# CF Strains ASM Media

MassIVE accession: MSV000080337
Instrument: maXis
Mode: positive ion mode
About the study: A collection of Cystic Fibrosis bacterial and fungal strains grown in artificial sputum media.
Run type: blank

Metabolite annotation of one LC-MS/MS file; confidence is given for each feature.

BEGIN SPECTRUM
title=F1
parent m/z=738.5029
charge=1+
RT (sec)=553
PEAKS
[164.011:31]
[184.073:100]
[185.076:15]
[308.291:18] C18H39NNaO+
[381.297:32]
[415.222:14]
[447.283:12] C21H45NaO6P+
[599.496:14]
[735.471:18]
[735.572:29]
END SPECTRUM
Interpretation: Ion formula C39H74NNaO8P+; adduct and structure open. Class: Glycerophospholipids. This ion alone may not settle the call. Estimated probability 0.93.

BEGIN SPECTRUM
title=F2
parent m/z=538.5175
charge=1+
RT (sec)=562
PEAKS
[124.122:12]
[252.276:15]
[256.263:13] C16H34NO+
[264.267:100] C18H34N+
[265.272:12]
[281.298:18]
[282.279:40] C18H36NO+
[282.325:10]
[283.285:12]
[497.279:15]
END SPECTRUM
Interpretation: ceramide; Cer 18:1;O2/16:0; C34H67NO3; [M+H]+.

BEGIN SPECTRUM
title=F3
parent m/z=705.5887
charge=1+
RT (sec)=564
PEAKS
[95.090:6]
[149.136:6]
[175.132:9] C9H19O3+
[184.075:100]
[185.074:10]
[562.481:6]
[563.505:10]
[564.511:8] C32H71NO4P+
[565.518:7]
[606.551:6]
END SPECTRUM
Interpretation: Lipid: SM 34:0;O2 (C39H81N2O6P, [M+H]+). Sum composition; the individual chains are not resolved.

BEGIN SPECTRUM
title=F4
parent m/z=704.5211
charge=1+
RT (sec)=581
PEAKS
[78.067:11]
[109.098:14]
[184.075:100]
[202.063:11] C8H13NO3P+
[251.184:12] C12H27O5+
[563.499:35]
[564.509:19] C32H71NO4P+
[605.543:14]
[605.582:13]
[607.594:11]
END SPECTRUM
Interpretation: Ion formula C38H75NO8P+; adduct and structure open. Class: Glycerophospholipids. Estimated probability 0.93.

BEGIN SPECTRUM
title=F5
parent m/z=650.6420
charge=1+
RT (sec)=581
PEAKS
[98.919:12]
[252.267:11] C17H34N+
[254.280:11]
[264.269:100] C18H34N+
[266.297:12]
[282.280:30] C18H36NO+
[283.282:14]
[300.291:18] C18H38NO2+
[310.304:11]
[349.212:11]
END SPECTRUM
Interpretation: ceramide; Cer 18:1;O2/24:0; C42H83NO3; [M+H]+.
